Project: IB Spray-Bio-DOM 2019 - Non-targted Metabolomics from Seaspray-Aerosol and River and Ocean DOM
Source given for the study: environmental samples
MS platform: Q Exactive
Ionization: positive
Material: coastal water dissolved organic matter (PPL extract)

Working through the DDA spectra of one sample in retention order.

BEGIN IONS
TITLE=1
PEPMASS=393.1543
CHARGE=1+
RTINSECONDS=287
119.0856 185 C9H11+
157.1012 166 C12H13+
173.0961 172 C12H13O+
183.1171 176 C14H15+
199.1122 168 C14H15O+
225.1281 167 C16H17O+
227.1066 187 C15H15O2+
231.1019 166 C14H15O3+
241.1223 246 C16H17O2+
255.1387 208 C17H19O2+
269.1179 266 C17H17O3+
283.1330 254 C18H19O3+
287.1285 241 C17H19O4+
301.1442 284 C18H21O4+ loss of C2H4O4
311.1280 294 C19H19O4+ loss of CH6O4
315.1238 194 C18H19O5+ loss of C2H6O3
329.1389 498 C19H21O5+ loss of CH2O2 + H2O
347.1502 395
357.1342 294 C20H21O6+ loss of 2 H2O
375.1444 603 C20H23O7+ loss of H2O
375.1918 181
393.1566 999 C20H25O8+ precursor
END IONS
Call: Composition C20H25O8+; not identified further. Confidence 1.00.

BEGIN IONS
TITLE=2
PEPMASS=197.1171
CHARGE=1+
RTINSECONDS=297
91.0542 39 C7H7+
93.0699 94 C7H9+
95.0491 31 C6H7O+
105.0698 59 C8H9+ loss of C3H8O3
107.0855 317 C8H11+ loss of C3H6O3
109.0648 28 C7H9O+ loss of C4H8O2
109.1012 45 C8H13+ loss of C3H4O3
119.0855 39 C9H11+ loss of C2H6O3
121.0648 36 C8H9O+ loss of C3H8O2
123.0441 20 C7H7O2+ loss of C4H10O
133.1011 324 C10H13+ loss of CH2O2 + H2O
135.1167 507 C10H15+ loss of CH2O3
137.0598 29 C8H9O2+ loss of C3H8O
137.0960 46 C9H13O+ loss of C2H4O2
151.1117 53 C10H15O+ loss of CH2O2
161.0961 274 C11H13O+ loss of 2 H2O
179.1066 969 C11H15O2+ loss of H2O
197.1171 999 C11H17O3+ precursor
END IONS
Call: Putatively Loliolide (C11H16O3, [M+H]+): CC1(C)CC(O)CC2(C)OC(=O)C=C12. (Organoheterocyclic compounds / Benzofurans)

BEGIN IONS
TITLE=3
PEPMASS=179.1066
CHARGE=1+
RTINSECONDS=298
81.0700 55 C6H9+ loss of C5H6O2
91.0543 134 C7H7+ loss of C4H8O2
93.0700 106 C7H9+ loss of C4H6O2
95.0491 61 C6H7O+ loss of C5H8O
95.0856 54 C7H11+ loss of C4H4O2
105.0699 216 C8H9+ loss of C3H6O2
107.0855 203 C8H11+ loss of C3H4O2
109.0650 72 C7H9O+ loss of C4H6O
109.1011 46 C8H13+ loss of C3H2O2
119.0493 65 C8H7O+ loss of C3H8O
119.0855 200 C9H11+ loss of C2H4O2
121.0649 85 C8H9O+ loss of C3H6O
123.0804 91 C8H11O+ loss of C3H4O
133.0650 120 C9H9O+ loss of C2H6O
133.1012 523 C10H13+ loss of CH2O2
137.0599 72 C8H9O2+ loss of C3H6
137.0961 143 C9H13O+ loss of C2H2O
151.0753 108 C9H11O2+ loss of C2H4
151.1116 106 C10H15O+ loss of CO
161.0599 112
161.0960 281 C11H13O+ loss of H2O
179.1064 999 C11H15O2+ precursor
END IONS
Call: Composition C11H15O2+; not identified further. Confidence 1.00.

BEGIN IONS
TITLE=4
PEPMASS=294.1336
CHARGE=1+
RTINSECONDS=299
87.0442 199 C4H7O2+
105.0548 75 C4H9O3+
111.0440 43 C6H7O2+
138.0916 122 C8H12NO+
139.0389 94 C7H7O3+
150.0915 508 C9H12NO+
155.0706 77 C8H11O3+
161.0966 31
173.0819 74 C8H13O4+
191.0915 57 C8H15O5+
202.1224 92 C13H16NO+ loss of C2H4O4
203.1071 36 C13H15O2+ loss of C2H5NO3
220.0972 36 C12H14NO3+ loss of C3H6O2
221.1175 82 C13H17O3+ loss of C2H3NO2
230.1174 119 C14H16NO2+ loss of CH2O2 + H2O
234.1125 52 C13H16NO3+ loss of C2H4O2
248.1274 101 C14H18NO3+ loss of CH2O2
258.1126 499 C15H16NO3+ loss of 2 H2O
262.1079 43 C14H16NO4+ loss of CH4O
276.1233 858 C15H18NO4+ loss of H2O
276.1584 31
294.1338 999 C15H20NO5+ precursor
END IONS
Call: Ion C15H20NO5+, likely [M+H]+ of C15H19NO5; structure open. Confidence 0.81.

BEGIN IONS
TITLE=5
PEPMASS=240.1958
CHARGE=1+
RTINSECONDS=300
86.0602 137 C4H8NO+
87.0442 258 C4H7O2+
98.0601 68 C5H8NO+
102.0550 28
104.0706 999 C4H10NO2+
116.0707 92 C5H10NO2+
152.1067 22
162.0904 21
170.1177 105 C9H16NO2+ loss of C5H10
172.1333 522 C9H18NO2+ loss of C5H8
180.1008 30
222.0764 21
222.1122 29
240.1959 772 C14H26NO2+ precursor
END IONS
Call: Composition C14H26NO2+; not identified further. Confidence 1.00.

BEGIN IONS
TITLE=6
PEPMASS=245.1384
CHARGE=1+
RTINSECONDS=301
79.0544 84 C6H7+
81.0701 81 C6H9+
83.0493 37
83.0857 229 C6H11+
93.0700 68 C7H9+
97.1013 797 C7H13+
107.0856 206 C8H11+
109.1012 58 C8H13+
111.0806 42 C7H11O+
117.0700 26
125.0962 999 C8H13O+
135.0805 98 C9H11O+
137.0963 27
143.1067 64
153.0911 87 C9H13O2+ loss of C3H8O3
171.1019 155 C9H15O3+ loss of C3H6O2
189.1122 835 C9H17O4+ loss of C3H4O
197.1174 39
199.1121 32
201.1124 77
227.1277 373
245.1385 803 C12H21O5+ precursor
END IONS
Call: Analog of Diethyl 2-methyl-3-oxosuccinate (CCOC(=O)C(=O)C(C)C(=O)OCC); mass difference +42.0470, +C3H6. Formula C12H20O5, [M+H]+. Treat the relationship as a lead only.

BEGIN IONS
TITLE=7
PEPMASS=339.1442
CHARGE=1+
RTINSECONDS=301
145.1014 285 C11H13+
159.1167 346 C12H15+
173.0962 372 C12H13O+
187.1117 435 C13H15O+
191.1072 307 C12H15O2+
201.0914 320 C13H13O2+
205.1223 300 C13H17O2+
215.1066 429 C14H15O2+
229.1227 509 C15H17O2+
231.1377 289 C15H19O2+
233.1170 435 C14H17O3+
243.1020 295 C15H15O3+ loss of C2H8O4
247.1321 338 C15H19O3+ loss of C2H4O4
257.1171 430 C16H17O3+ loss of CH6O4
261.1115 349 C15H17O4+ loss of C2H6O3
275.1285 738 C16H19O4+ loss of CH2O2 + H2O
293.1389 489 C16H21O5+ loss of CH2O2
303.1232 529 C17H19O5+ loss of 2 H2O
303.1598 362
321.1342 781 C17H21O6+ loss of H2O
321.1712 289
339.1449 999 C17H23O7+ precursor
END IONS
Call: Ion C17H23O7+, likely [M+H]+ of C17H22O7; structure open. Confidence 0.96.

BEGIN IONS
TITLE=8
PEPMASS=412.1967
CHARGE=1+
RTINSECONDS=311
173.0961 176 C12H13O+
203.1066 180 C13H15O2+
243.1387 178 C16H19O2+
271.1334 193 C17H19O3+
285.1495 268 C18H21O3+
289.1437 198 C17H21O4+
295.1330 175 C19H19O3+
299.1281 203 C18H19O4+
303.1599 227 C18H23O4+
313.1436 468 C19H21O4+ loss of CH9NO4
317.1392 260 C18H21O5+ loss of C2H9NO3
331.1174 218 C18H19O6+ loss of C2H11NO2
331.1543 686 C19H23O5+ loss of CH7NO3
341.1382 253 C20H21O5+ loss of H9NO3
349.1293 363 C18H21O7+ loss of C2H9NO
349.1657 416 C19H25O6+ loss of CH5NO2
359.1492 722 C20H23O6+ loss of 2 H2O + NH3
377.1216 378
377.1604 999 C20H25O7+ loss of H2O + NH3
394.1505 319
395.1326 352
395.1767 630
END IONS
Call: Ion C20H30NO8+, likely [M+NH4]+ of C20H26O8; structure open. Confidence 0.92.

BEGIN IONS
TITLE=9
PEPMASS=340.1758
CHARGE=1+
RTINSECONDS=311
80.0497 183 C5H6N+
83.0857 101 C6H11+
95.0856 373 C7H11+
119.0856 131 C9H11+
133.1012 159 C10H13+
140.0708 115 C7H10NO2+
155.1068 263 C9H15O2+
161.0962 145 C11H13O+
166.0862 141 C9H12NO2+
175.1119 364 C12H15O+
202.1225 239 C13H16NO+
203.1068 362 C13H15O2+
205.1226 101 C13H17O2+
207.1382 187 C13H19O2+
230.1175 112 C14H16NO2+
234.1493 169 C14H20NO2+
262.1440 213 C15H20NO3+ loss of C2H6O3
280.1542 117 C15H22NO4+ loss of C2H4O2
294.1702 754 C16H24NO4+ loss of CH2O2
305.1968 152
308.1495 141 C16H22NO5+ loss of CH4O
340.1763 999 C17H26NO6+ precursor
END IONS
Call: Composition C17H26NO6+; not identified further. Confidence 1.00.

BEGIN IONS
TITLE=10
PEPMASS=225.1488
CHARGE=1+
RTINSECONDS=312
81.0701 40 C6H9+
85.0286 999 C4H5O2+
95.0856 35
99.0441 134 C5H7O2+
107.0856 110 C8H11+
109.0649 52 C7H9O+
109.1013 34
121.1012 82 C9H13+
123.0806 65 C8H11O+
123.1169 588 C9H15+
125.0962 69 C8H13O+
139.1118 50 C9H15O+ loss of C4H6O2
149.0962 67 C10H13O+ loss of C3H8O2
151.0755 108 C9H11O2+ loss of C4H10O
165.0912 30
165.1276 34
167.1068 108 C10H15O2+ loss of C3H6O
179.1069 32
183.1380 70 C11H19O2+ loss of C2H2O
207.1027 24
207.1382 888 C13H19O2+ loss of H2O
225.1486 288 C13H21O3+ precursor
END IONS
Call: Ion C13H21O3+, likely [M+H]+ of C13H20O3; structure open. Confidence 0.96.

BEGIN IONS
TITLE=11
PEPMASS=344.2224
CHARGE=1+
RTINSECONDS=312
137.0962 14
162.1278 38 C11H16N+
164.1435 19 C11H18N+
176.1435 29 C12H18N+
177.1514 151 C12H19N+•
202.1591 131 C14H20N+
214.1597 18 C15H20N+
229.1825 26
245.1176 11
249.1116 12
254.1908 10
256.2066 19 C18H26N+ loss of C3H4O3
263.1281 15
267.1235 11
272.2011 13
281.1382 14
282.2215 29 C20H28N+ loss of CH2O3
291.1229 18
300.2324 403 C20H30NO+ loss of CO2
309.1336 31
327.1440 15
344.2225 999 C21H30NO3+ precursor
END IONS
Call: Composition C21H30NO3+; not identified further. Confidence 0.94.

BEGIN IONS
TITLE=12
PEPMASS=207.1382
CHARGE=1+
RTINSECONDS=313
81.0702 47 C6H9+
85.0286 999 C4H5O2+
91.0543 46 C7H7+
105.0700 63 C8H9+
107.0857 48 C8H11+
119.0856 107 C9H11+ loss of C4H8O2
123.0806 51 C8H11O+ loss of C5H8O
123.1170 392 C9H15+ loss of C4H4O2
133.0650 47 C9H9O+ loss of C4H10O
133.1013 73 C10H13+ loss of C3H6O2
147.0807 108 C10H11O+ loss of C3H8O
147.1171 72 C11H15+ loss of C2H4O2
149.0961 65 C10H13O+ loss of C3H6O
151.0757 66 C9H11O2+ loss of C4H8
161.0598 56
161.0964 130 C11H13O+ loss of C2H6O
161.1323 56 C12H17+ loss of CH2O2
165.0913 37
189.0551 40
189.0908 85
189.1275 268 C13H17O+ loss of H2O
207.1380 504 C13H19O2+ precursor
END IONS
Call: Composition C13H19O2+; not identified further. Confidence 0.99.

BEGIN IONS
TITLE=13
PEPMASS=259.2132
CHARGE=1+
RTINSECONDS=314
83.0494 20
84.0446 143 C4H6NO+
97.1013 68 C7H13+
107.0858 25
114.0663 885 C4H8N3O+
114.1278 266 C7H16N+
135.0808 22
167.0706 40
167.1071 20
168.1385 999 C10H18NO+ loss of C2H9N3O
171.1171 26
181.0860 33
200.1647 343 C11H22NO2+ loss of CH5N3
210.1604 401 C11H20N3O+ loss of CH7NO
217.1912 22
242.1867 90 C12H24N3O2+ loss of NH3
259.2130 860 C12H27N4O2+ precursor
END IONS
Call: Ion C12H27N4O2+, likely [M+H]+ of C12H26N4O2; structure open. Class: Carboxylic acids and derivatives. Confidence 0.85.

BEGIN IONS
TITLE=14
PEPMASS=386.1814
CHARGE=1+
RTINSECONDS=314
203.1070 165 C13H15O2+
217.1227 144 C14H17O2+
227.1068 149 C15H15O2+
231.1026 153
245.1183 240 C15H17O3+
259.1335 268 C16H19O3+
263.1284 198 C15H19O4+
273.1128 220 C16H17O4+
277.1440 212 C16H21O4+
287.1282 326 C17H19O4+ loss of CH9NO4
291.1233 250 C16H19O5+ loss of C2H9NO3
305.1389 562 C17H21O5+ loss of CH7NO3
309.1319 160
315.1230 150 C18H19O5+ loss of H9NO3
319.1187 155 C17H19O6+ loss of CH9NO2
323.1495 459 C17H23O6+ loss of CH5NO2
333.1335 541 C18H21O6+ loss of 2 H2O + NH3
333.1708 243
337.1291 194 C17H21O7+ loss of CH7NO
351.1445 999 C18H23O7+ loss of H2O + NH3
351.1811 187
369.1555 468 C18H25O8+ loss of NH3
END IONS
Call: Ion C18H28NO8+, likely [M+NH4]+ of C18H24O8; structure open. Confidence 0.98.

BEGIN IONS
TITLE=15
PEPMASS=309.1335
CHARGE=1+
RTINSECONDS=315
83.0857 248 C6H11+
126.0915 556
157.1012 281 C12H13+
159.1170 284 C12H15+
161.0965 321 C11H13O+
175.1120 354 C12H15O+
189.0916 285 C12H13O2+
189.1273 246 C13H17O+
199.1119 260 C14H15O+
203.1067 449 C13H15O2+
217.1226 541 C14H17O2+ loss of C2H4O4
221.1173 317 C13H17O3+ loss of C3H4O3
231.1018 450 C14H15O3+ loss of C2H6O3
245.1172 562 C15H17O3+ loss of CH2O2 + H2O
245.1537 248
249.1106 276
263.1288 503 C15H19O4+ loss of CH2O2
273.1123 291 C16H17O4+ loss of 2 H2O
273.1466 238
291.1237 727 C16H19O5+ loss of H2O
291.1642 463
309.1339 999 C16H21O6+ precursor
END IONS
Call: Ion C16H21O6+, likely [M+H]+ of C16H20O6; structure open. Confidence 0.93.

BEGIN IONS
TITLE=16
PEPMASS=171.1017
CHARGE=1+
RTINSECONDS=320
79.0545 198 C6H7+ loss of C3H8O3
81.0701 205 C6H9+ loss of C3H6O3
83.0494 84 C5H7O+ loss of C4H8O2
83.0857 619 C6H11+ loss of C3H4O3
88.9527 49
89.0710 29
93.0700 78 C7H9+ loss of C2H6O3
97.0078 54
97.0650 35
97.1013 999 C7H13+ loss of C2H2O3
101.0962 31
107.0856 280 C8H11+ loss of CH2O2 + H2O
111.0442 55 C6H7O2+ loss of C3H8O
111.0805 105 C7H11O+ loss of C2H4O2
125.0600 31
125.0962 383 C8H13O+ loss of CH2O2
135.0805 33
143.0858 38
148.0185 70
153.0912 42 C9H13O2+ loss of H2O
156.0935 31
171.1019 29 C9H15O3+ precursor
END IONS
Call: Composition C9H15O3+; not identified further. Confidence 1.00.

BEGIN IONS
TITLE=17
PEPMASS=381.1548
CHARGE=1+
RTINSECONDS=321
95.0856 216 C7H11+
105.0700 999 C8H9+
109.1013 261 C8H13+
118.0499 131
119.0857 611 C9H11+
145.1012 195 C11H13+
169.1009 170 C13H13+
201.1638 176 C15H21+
211.1483 166 C16H19+
229.1236 136
229.1589 411 C16H21O+
246.1855 471
257.1174 130 C16H17O3+
271.1335 166 C17H19O3+
289.1437 140 C17H21O4+ loss of C2H4O4
299.1278 150 C18H19O4+ loss of CH6O4
317.1387 240 C18H21O5+ loss of CH2O2 + H2O
335.1497 137 C18H23O6+ loss of CH2O2
345.1336 166 C19H21O6+ loss of 2 H2O
345.1707 156
363.1403 206
381.1549 321 C19H25O8+ precursor
END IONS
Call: Ion C19H25O8+, likely [M+H]+ of C19H24O8; structure open. Confidence 0.92.

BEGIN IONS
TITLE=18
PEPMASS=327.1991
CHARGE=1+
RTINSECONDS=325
81.0701 165 C6H9+
95.0855 161 C7H11+
97.0108 235 C5H5S+
107.0856 176 C8H11+
111.0263 229 C6H7S+
113.0420 169 C6H9S+
131.0856 188 C10H11+
133.1013 199 C10H13+
141.0370 404 C7H9OS+
145.1015 239 C11H13+
159.1170 153 C12H15+
171.0476 177 C8H11O2S+
173.0632 225 C8H13O2S+
235.1524 157 C15H23S+ loss of C3H8O3
241.1258 206 C13H21O2S+ loss of C5H10O
249.1119 151
249.1679 159 C16H25S+ loss of C2H6O3
263.1284 162
277.1626 213 C17H25OS+ loss of CH6O2
309.1345 142
309.1889 375 C18H29O2S+ loss of H2O
327.2000 999 C18H31O3S+ precursor
END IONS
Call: Composition C18H31O3S+; not identified further. Confidence 0.95.

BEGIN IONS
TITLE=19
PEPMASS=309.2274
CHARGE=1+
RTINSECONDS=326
115.0754 83 C6H11O2+
117.0911 999 C6H13O2+
119.0856 73 C9H11+
157.1014 63 C12H13+
159.1171 70 C12H15+
161.0963 66 C11H13O+
171.1164 61
173.0965 61
175.1121 85
175.1332 181 C9H19O3+
189.0915 96
203.1069 150
217.1222 107
221.1166 87
231.1013 104
245.1173 171
249.0334 159
263.1285 125
273.1131 94
273.1488 68
291.1240 166
291.1606 83
END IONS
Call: Ion C15H33O6+, likely [M+H]+ of C15H32O6; structure open. Confidence 0.99.

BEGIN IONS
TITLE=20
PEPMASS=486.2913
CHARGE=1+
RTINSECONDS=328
89.0599 131 C4H9O2+
97.0651 36
123.0808 27
125.0595 64 C7H9O2+
133.0860 91 C6H13O3+
141.0915 27
143.0704 92 C7H11O3+
169.0863 207 C9H13O3+
187.0967 999 C9H15O4+
231.1227 155 C11H19O5+
275.1500 141
319.1759 60
327.1592 30
327.2014 32
359.1487 31
363.2009 33
373.1283 27
387.1421 26
405.1544 38
433.1414 42
451.1589 40
451.2530 110 C21H39O10+ loss of H2O + NH3
END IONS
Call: Ion C21H44NO11+, likely [M+NH4]+ of C21H40O11; structure open. Confidence 0.92.
Candidates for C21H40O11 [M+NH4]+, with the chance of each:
  O=C(O)CCCCCC(=O)OCCOCCOCCOCCOCCOCCOCCO (in silico) 0.16
  something else 0.84

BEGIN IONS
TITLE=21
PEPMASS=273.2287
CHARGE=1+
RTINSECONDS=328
86.0602 56 C4H8NO+
97.1012 55 C7H13+
98.0603 47 C5H8NO+
107.0857 36
114.1279 43 C7H16N+
121.1013 38
128.0819 999 C5H10N3O+
135.0802 46 C9H11O+
149.0957 41 C10H13O+
157.1015 38
171.1172 46
177.0908 54
182.1541 519 C11H20NO+ loss of C2H9N3O
195.1017 60
199.1120 51
213.1279 48
214.1806 179 C12H24NO2+ loss of CH5N3
223.0965 37
224.1760 287 C12H22N3O+ loss of CH7NO
227.1449 54
256.2017 70 C13H26N3O2+ loss of NH3
273.2288 583 C13H29N4O2+ precursor
END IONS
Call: Ion C13H29N4O2+, likely [M+H]+ of C13H28N4O2; structure open. Confidence 0.92.
Candidates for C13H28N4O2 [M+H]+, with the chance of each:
  3-carbamimidamido-N-(2-methoxyheptyl)-2-methylpropanamide, CCCCCC(CNC(=O)C(C)CNC(=N)N)OC 0.21
  CCCCCC(CNC(=O)C(C)CNC=NN)OC 0.17
  something else 0.62

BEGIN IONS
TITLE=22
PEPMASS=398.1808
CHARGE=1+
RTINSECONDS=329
215.1070 161 C14H15O2+
243.1371 175 C16H19O2+
257.1174 204 C16H17O3+
271.1329 238 C17H19O3+
275.1284 164 C16H19O4+
285.1130 171 C17H17O4+
289.1437 271 C17H21O4+
299.1280 279 C18H19O4+ loss of CH9NO4
299.1641 241
303.1233 241 C17H19O5+ loss of C2H9NO3
317.1389 599 C18H21O5+ loss of CH7NO3
317.1750 234
327.1273 169
331.1185 169 C18H19O6+ loss of CH9NO2
335.1495 506 C18H23O6+ loss of CH5NO2
345.1331 468 C19H21O6+ loss of 2 H2O + NH3
345.1700 349
349.1289 181 C18H21O7+ loss of CH7NO
363.1440 999 C19H23O7+ loss of H2O + NH3
363.1818 333
381.1527 699
398.1810 227 C19H28NO8+ precursor
END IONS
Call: Ion C19H28NO8+, likely [M+NH4]+ of C19H24O8; structure open. Confidence 0.97.

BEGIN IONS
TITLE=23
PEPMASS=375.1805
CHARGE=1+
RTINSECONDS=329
123.0804 335 C8H11O+
183.1170 408 C14H15+
197.1327 323 C15H17+
199.1123 321 C14H15O+
211.1127 366 C15H15O+
225.1274 444 C16H17O+
229.1214 332
243.1380 379 C16H19O2+
253.1230 467 C17H17O2+
267.1381 434 C18H19O2+
271.1335 450 C17H19O3+
285.1492 577 C18H21O3+ loss of C3H6O3
295.1334 334 C19H19O3+ loss of C2H8O3
299.1289 382 C18H19O4+ loss of C3H8O2
313.1441 999 C19H21O4+ loss of C2H6O2
313.1799 337 C20H25O3+ loss of CH2O3
317.1411 365
331.1549 689 C19H23O5+ loss of C2H4O
341.1405 509
341.1741 429
359.1501 987 C20H23O6+ loss of CH4
359.1878 384
END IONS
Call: Composition C21H27O6+; not identified further. Confidence 0.96.

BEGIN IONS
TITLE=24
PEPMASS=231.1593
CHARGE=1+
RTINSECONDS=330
79.0544 210 C6H7+
81.0701 250 C6H9+
83.0494 106 C5H7O+
83.0857 208 C6H11+
89.0599 92 C4H9O2+
95.0855 91 C7H11+
97.1014 839 C7H13+
99.0442 322 C5H7O2+
107.0857 308 C8H11+
125.0963 999 C8H13O+
143.0858 123 C11H11+ loss of CH12O4
143.1071 109 C8H15O2+ loss of C4H8O2
147.0813 90 C10H11O+ loss of C2H12O3
157.1013 132
169.1226 902 C10H17O2+ loss of C2H6O2
171.0804 88
171.1165 174
185.0959 132
185.1326 178
186.0917 148
213.1274 108
231.1596 732 C12H23O4+ precursor
END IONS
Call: Composition C12H23O4+; not identified further. Confidence 1.00.

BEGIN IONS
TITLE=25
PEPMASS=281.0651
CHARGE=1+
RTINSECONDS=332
105.0700 26
119.0857 26
121.1013 24
133.0650 24
133.1012 31
143.0733 115 C10H9N+•
147.0807 25
147.1170 29
161.0966 32
175.0758 24
175.1118 52
189.0914 31
189.1274 43
193.1222 26
203.1068 39
217.1227 82
221.1148 37
221.9917 999 C10H9BrN+ loss of C3H9N
235.1325 66
245.1175 38
263.1273 72
281.0659 228 C13H18BrN2+ precursor
END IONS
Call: Composition C13H18BrN2+; not identified further. Confidence 0.99.
Candidates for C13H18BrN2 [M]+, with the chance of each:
  2-(5-bromo-1H-indol-3-yl)ethyl-trimethylazanium, C[N+](C)(C)CCc1c[nH]c2ccc(Br)cc12 0.07
  C[N+](C)(C)CCc1c[nH]c2cc(Br)ccc12 (in silico) 0.06
  something else 0.87
